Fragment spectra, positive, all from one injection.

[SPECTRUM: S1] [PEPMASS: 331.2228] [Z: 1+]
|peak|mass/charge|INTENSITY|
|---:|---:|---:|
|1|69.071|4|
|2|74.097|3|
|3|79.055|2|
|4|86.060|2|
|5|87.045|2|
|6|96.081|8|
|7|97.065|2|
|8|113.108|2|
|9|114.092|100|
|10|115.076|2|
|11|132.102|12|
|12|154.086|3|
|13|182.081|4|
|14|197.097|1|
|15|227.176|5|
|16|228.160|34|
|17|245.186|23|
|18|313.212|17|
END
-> C16H31N2O5+; most likely C16H30N2O5 as [M+H]+. No structure assigned. Estimated probability 0.86. It comes off at 188 s.

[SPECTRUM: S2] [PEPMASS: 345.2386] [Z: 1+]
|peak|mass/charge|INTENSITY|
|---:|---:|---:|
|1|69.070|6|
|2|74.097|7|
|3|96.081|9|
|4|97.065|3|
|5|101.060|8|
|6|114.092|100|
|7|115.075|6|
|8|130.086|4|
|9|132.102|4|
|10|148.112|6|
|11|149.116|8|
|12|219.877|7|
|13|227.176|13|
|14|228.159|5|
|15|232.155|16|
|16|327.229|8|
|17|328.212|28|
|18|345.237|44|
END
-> C17H33N2O5+; most likely C17H32N2O5 as [M+H]+. No structure assigned. Class: Fatty Acyls. Estimated probability 0.98. It comes off at 189 s.

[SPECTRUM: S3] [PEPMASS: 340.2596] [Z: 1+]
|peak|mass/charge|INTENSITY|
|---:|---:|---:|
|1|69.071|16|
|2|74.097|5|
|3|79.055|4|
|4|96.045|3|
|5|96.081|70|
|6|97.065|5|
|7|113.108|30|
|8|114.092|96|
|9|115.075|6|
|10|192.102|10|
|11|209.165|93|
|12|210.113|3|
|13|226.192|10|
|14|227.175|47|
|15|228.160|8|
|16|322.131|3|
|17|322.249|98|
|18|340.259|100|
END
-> Composition C18H34N3O3+; not identified further. Estimated probability 0.99. It comes off at 191 s.

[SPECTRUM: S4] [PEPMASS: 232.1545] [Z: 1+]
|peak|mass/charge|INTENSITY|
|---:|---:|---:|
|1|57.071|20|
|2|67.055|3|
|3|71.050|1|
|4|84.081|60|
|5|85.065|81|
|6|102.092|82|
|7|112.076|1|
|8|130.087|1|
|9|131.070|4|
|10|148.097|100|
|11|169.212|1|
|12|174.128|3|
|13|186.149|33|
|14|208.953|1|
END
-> Level 3: related to the [M+H]+ ion of Thr-C5:0, CCCCC(=O)NC(C(=O)O)C(C)O, with +C2H4 (+28.0313 Da). That gives C11H21NO4 ([M+H]+). The link is tentative. It comes off at 194 s.

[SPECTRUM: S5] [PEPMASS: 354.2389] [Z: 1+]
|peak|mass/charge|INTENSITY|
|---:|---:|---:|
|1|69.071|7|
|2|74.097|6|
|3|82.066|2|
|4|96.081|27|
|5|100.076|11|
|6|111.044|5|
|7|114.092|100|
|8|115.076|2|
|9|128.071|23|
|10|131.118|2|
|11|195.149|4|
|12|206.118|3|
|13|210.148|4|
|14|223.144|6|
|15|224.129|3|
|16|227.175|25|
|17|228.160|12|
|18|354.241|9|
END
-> Composition C18H32N3O4+; not identified further. Estimated probability 0.95. It comes off at 194 s.

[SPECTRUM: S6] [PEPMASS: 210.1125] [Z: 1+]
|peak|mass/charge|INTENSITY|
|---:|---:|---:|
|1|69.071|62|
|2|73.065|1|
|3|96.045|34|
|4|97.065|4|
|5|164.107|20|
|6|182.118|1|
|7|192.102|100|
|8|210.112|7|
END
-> Fragment formulas: 192.102 C11H14NO2+, 164.107 C10H14NO+, 96.045 C5H6NO+, 69.071 C5H9+. C11H16NO3+; most likely C11H15NO3 as [M+H]+. No structure assigned. Estimated probability 0.87. It comes off at 196 s.
Structure candidates for C11H15NO3 [M+H]+, most likely first: 6-(2-oxo-1-pyridinyl)hexanoic acid, O=C(O)CCCCCn1ccccc1=O: 9%; 6-(2-methylidene-5-oxopyrrol-1-yl)hexanoic acid, C=C1C=CC(=O)N1CCCCCC(=O)O: 5%; other: 86%

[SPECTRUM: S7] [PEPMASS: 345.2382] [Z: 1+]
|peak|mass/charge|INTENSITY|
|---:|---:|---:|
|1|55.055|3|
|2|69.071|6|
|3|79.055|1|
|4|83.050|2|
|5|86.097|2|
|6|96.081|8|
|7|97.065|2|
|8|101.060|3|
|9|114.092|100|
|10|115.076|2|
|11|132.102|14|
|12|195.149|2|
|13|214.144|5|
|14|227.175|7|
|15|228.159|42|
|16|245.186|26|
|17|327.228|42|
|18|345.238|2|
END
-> Composition C17H33N2O5+; not identified further. Class: Fatty Acyls. Estimated probability 1.00. It comes off at 203 s.

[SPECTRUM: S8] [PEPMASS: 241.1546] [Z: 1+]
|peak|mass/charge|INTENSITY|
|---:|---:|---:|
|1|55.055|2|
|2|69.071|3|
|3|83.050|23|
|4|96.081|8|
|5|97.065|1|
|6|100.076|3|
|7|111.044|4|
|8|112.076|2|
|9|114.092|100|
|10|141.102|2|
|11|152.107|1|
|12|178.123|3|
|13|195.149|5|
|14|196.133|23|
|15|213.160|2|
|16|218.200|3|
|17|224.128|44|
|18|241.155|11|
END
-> Composition C12H21N2O3+; not identified further. Estimated probability 1.00. It comes off at 203 s.
Structure candidates for C12H20N2O3 [M+H]+, most likely first: O=C1CCCCC(=O)NC(=O)CCCCCN1 (in silico): 13%; other: 87%

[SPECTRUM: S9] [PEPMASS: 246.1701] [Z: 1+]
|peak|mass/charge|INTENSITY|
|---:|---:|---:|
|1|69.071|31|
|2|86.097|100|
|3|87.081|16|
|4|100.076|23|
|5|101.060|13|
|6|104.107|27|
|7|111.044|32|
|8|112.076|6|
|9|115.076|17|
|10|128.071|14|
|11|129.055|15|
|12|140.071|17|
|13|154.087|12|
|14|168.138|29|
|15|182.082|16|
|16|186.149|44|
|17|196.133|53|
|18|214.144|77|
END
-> Composition C12H24NO4+; not identified further. Estimated probability 1.00. It comes off at 205 s.

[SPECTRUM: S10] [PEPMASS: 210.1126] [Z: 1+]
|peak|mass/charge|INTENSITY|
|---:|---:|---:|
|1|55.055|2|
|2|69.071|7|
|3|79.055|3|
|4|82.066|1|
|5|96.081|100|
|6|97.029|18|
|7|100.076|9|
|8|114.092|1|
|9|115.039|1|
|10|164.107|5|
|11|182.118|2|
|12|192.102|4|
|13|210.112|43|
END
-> Composition C11H16NO3+; not identified further. Estimated probability 0.99. It comes off at 209 s.

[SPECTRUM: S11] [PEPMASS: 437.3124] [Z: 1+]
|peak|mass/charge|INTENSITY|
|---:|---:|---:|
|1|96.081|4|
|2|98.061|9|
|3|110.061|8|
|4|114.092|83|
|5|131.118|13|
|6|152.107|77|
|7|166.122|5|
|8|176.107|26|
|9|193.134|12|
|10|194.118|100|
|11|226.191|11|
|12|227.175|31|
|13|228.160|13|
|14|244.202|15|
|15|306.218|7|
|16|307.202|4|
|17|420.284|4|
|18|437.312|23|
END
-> Assigned ions: 194.118 C11H16NO2+, 152.107 C9H14NO+, 114.092 C6H12NO+. Ion formula probably C23H41N4O4+. Estimated probability 0.87. It comes off at 209 s.

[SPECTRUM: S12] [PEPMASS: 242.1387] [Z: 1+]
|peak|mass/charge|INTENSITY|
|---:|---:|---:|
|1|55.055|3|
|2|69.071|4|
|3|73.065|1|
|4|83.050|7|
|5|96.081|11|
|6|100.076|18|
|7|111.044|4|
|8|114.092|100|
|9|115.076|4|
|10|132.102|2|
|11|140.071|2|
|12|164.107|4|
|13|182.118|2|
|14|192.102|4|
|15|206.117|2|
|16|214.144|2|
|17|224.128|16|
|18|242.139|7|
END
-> Composition C12H20NO4+; not identified further. Class: Fatty Acyls. Estimated probability 1.00. It comes off at 210 s.

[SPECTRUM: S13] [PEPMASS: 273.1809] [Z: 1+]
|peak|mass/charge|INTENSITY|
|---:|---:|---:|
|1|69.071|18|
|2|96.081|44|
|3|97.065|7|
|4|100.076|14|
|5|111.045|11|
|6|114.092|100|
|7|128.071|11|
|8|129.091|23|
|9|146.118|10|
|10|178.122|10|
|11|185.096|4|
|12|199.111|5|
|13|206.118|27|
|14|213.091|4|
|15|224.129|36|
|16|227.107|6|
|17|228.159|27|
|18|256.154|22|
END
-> C13H25N2O4+; most likely C13H24N2O4 as [M+H]+. No structure assigned. Estimated probability 0.95. It comes off at 210 s.
Structure candidates for C13H24N2O4 [M+H]+, most likely first: COC(=O)CCCCCNC(=O)CCCCC(N)=O (in silico): 19%; other: 81%

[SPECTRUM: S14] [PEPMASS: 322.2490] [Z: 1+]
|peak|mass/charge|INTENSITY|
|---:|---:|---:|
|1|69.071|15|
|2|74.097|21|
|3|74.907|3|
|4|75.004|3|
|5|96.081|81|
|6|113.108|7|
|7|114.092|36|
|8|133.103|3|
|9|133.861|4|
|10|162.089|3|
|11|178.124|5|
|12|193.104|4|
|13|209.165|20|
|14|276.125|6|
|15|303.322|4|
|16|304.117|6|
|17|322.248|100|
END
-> Composition C18H32N3O2+; not identified further. Estimated probability 0.96. It comes off at 211 s.
Structure candidates for C18H33N3O3 [M+H-H2O]+, most likely first: O=C1CCCCCNC(=O)CCCCCNC(=O)CCCCCN1: 13%; other: 87%

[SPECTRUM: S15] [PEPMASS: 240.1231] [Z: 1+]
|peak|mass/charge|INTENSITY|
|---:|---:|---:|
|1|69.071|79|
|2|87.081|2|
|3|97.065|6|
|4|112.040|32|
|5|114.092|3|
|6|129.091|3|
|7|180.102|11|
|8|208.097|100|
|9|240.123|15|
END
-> Composition C12H18NO4+; not identified further. Estimated probability 0.99. It comes off at 215 s.

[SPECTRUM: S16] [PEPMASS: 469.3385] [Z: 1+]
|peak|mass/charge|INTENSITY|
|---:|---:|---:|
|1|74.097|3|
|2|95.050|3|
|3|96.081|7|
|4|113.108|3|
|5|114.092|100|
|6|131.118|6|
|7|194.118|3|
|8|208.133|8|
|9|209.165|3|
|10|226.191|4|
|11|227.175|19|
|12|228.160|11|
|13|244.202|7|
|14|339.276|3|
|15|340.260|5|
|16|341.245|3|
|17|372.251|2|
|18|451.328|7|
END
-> C24H45N4O5+; most likely C24H44N4O5 as [M+H]+. No structure assigned. Class: Fatty Acyls. Estimated probability 0.94. It comes off at 216 s.
Structure candidates for C24H44N4O5 [M+H]+, most likely first: CC(=O)CCCC(=O)NCCCCCC(=O)NCCCCCC(=O)NCCCCCC(N)=O (in silico): 12%; other: 88%

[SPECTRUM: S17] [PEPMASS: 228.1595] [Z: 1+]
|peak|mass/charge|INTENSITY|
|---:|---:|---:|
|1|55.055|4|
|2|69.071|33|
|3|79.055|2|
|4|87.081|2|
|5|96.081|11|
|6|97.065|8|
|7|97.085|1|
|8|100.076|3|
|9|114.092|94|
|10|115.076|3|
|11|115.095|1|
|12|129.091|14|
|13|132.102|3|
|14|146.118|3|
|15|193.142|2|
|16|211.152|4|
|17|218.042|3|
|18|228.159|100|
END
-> Fragment formulas: 129.091 C7H13O2+, 114.092 C6H12NO+, 97.065 C6H9O+, 96.081 C6H10N+, 69.071 C5H9+. Composition C12H22NO3+; not identified further. Estimated probability 1.00. It comes off at 217 s.

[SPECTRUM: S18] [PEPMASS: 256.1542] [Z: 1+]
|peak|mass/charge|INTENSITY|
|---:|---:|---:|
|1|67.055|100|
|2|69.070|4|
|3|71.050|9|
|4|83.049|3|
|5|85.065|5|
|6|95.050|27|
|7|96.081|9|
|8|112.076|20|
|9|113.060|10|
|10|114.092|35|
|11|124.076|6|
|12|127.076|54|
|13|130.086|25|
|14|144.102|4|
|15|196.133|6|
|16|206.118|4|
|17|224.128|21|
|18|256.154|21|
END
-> Composition C13H22NO4+; not identified further. Estimated probability 0.99. It comes off at 217 s.

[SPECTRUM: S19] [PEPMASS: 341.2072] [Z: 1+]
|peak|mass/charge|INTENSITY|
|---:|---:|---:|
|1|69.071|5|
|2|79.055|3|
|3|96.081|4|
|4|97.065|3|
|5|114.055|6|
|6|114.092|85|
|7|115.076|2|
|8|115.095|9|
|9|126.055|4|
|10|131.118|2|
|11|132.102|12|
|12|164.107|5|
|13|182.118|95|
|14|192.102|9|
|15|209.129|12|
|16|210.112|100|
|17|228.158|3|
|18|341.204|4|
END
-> C17H29N2O5+; most likely C17H28N2O5 as [M+H]+. No structure assigned. Estimated probability 0.91. It comes off at 220 s.

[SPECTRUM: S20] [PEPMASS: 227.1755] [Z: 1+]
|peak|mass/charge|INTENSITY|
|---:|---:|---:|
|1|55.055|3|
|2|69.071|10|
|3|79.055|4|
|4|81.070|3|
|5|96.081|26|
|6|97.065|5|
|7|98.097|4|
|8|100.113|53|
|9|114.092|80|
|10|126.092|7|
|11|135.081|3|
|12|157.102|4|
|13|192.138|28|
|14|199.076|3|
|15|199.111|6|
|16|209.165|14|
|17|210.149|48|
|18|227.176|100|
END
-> Composition C12H23N2O2+; not identified further. Possibly formed in the source. Estimated probability 1.00. It comes off at 221 s.

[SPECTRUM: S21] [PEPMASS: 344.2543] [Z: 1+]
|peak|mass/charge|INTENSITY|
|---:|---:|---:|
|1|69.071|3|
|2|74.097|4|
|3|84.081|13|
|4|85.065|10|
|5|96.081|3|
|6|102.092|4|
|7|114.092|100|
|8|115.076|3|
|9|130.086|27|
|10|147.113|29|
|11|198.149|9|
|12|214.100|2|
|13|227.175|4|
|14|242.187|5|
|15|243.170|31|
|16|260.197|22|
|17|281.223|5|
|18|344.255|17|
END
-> Peaks explained: 243.170 C12H23N2O3+, 147.113 C6H15N2O2+, 114.092 C6H12NO+. C17H34N3O4+; most likely C17H33N3O4 as [M+H]+. No structure assigned. Estimated probability 0.98. It comes off at 222 s.

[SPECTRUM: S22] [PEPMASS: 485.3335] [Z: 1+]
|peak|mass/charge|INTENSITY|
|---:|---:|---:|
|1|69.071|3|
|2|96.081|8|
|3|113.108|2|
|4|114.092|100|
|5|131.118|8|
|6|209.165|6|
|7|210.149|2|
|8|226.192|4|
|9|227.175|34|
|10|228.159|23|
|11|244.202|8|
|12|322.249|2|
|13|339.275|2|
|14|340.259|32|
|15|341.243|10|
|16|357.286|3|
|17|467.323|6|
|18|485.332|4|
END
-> Fragments: 340.259 C18H34N3O3+, 228.159 C12H22NO3+, 227.175 C12H23N2O2+, 114.092 C6H12NO+. Composition C24H45N4O6+; not identified further. Class: Carboxylic acids and derivatives. Estimated probability 0.97. It comes off at 222 s.

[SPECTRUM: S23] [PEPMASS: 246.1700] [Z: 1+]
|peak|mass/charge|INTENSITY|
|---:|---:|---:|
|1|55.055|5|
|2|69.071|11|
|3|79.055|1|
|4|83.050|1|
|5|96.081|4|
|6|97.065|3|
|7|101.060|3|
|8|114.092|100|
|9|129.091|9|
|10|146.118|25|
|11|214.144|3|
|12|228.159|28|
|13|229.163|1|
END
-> Composition C12H24NO4+; not identified further. Estimated probability 1.00. It comes off at 225 s.

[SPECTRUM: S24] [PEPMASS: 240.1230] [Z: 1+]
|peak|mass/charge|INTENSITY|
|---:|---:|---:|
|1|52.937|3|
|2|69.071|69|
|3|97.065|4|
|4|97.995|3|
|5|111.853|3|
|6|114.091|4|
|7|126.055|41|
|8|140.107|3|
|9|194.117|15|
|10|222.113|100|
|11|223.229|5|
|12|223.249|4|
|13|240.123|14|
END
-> C12H18NO4+; most likely C12H17NO4 as [M+H]+. No structure assigned. Estimated probability 0.85. It comes off at 226 s.

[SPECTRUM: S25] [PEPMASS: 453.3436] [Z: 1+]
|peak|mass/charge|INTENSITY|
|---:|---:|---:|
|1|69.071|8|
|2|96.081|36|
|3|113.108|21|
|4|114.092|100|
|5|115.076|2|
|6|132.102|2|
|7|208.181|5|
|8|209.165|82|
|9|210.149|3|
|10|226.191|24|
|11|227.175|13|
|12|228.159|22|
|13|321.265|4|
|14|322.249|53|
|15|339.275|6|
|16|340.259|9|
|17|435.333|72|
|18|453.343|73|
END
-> Assigned ions: 228.159 C12H22NO3+, 226.191 C12H24N3O+, 209.165 C12H21N2O+, 114.092 C6H12NO+, 113.108 C6H13N2+, 96.081 C6H10N+. Composition C24H45N4O4+; not identified further. Class: Lactams. Estimated probability 0.99. It comes off at 226 s.

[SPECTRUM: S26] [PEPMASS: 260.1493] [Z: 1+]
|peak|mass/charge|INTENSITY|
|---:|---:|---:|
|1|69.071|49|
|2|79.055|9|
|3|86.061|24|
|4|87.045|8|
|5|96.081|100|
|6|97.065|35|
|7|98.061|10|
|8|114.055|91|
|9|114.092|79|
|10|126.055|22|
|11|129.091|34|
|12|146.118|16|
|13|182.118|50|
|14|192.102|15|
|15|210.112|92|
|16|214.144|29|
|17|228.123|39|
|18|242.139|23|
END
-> Fragments: 210.112 C11H16NO3+, 114.092 C6H12NO+, 114.055 C5H8NO2+, 96.081 C6H10N+. C12H22NO5+; most likely C12H21NO5 as [M+H]+. No structure assigned. Class: Fatty Acyls. Estimated probability 1.00. It comes off at 226 s.
Structure candidates for C12H21NO5 [M+H]+, most likely first: COC(=O)CCCCCNC(=O)CCCC(=O)O (in silico): 15%; 6-(5-carboxypentylamino)-6-oxohexanoic acid, O=C(O)CCCCCNC(=O)CCCCC(=O)O: 5%; other: 80%

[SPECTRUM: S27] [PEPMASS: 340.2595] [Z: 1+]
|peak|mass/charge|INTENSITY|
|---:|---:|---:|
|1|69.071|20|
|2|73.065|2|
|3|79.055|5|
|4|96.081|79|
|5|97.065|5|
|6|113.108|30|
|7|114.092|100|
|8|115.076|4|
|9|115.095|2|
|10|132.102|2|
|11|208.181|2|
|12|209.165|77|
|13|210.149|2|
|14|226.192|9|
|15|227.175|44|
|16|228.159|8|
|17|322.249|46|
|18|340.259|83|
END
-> Assigned ions: 322.249 C18H32N3O2+, 209.165 C12H21N2O+, 114.092 C6H12NO+, 96.081 C6H10N+. Composition C18H34N3O3+; not identified further. Class: Lactams. Estimated probability 0.99. It comes off at 227 s.

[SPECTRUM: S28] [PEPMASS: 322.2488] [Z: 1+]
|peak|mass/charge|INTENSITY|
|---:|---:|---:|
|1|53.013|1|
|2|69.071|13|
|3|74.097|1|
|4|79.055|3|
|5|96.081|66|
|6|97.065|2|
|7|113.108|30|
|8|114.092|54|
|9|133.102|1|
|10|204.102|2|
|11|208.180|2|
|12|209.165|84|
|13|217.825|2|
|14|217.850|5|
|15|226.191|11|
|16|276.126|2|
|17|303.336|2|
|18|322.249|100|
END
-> Ion formula probably C18H32N3O2+. Estimated probability 0.83. It comes off at 228 s.

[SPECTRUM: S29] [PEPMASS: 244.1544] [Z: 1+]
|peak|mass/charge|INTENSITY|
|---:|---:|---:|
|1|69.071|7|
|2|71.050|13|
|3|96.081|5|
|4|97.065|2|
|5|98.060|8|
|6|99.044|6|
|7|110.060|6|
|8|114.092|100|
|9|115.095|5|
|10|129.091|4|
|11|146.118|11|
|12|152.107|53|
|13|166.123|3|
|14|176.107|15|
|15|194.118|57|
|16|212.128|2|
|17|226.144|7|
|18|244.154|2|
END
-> Composition C12H22NO4+; not identified further. Class: Fatty Acyls. Estimated probability 1.00. It comes off at 229 s.

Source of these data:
Source given for the study: environmental samples
Instrument: Q Exactive
Study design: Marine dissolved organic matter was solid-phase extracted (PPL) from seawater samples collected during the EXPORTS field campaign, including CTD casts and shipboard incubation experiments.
Method: LC-MS/MS positive mode, Q Exactive
Material: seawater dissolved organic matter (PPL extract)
Setting: shipboard incubation experiment
Dataset: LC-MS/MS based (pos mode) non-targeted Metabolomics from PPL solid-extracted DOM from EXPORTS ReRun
Keywords: dom, EXPORTS, Marine Metabolomics
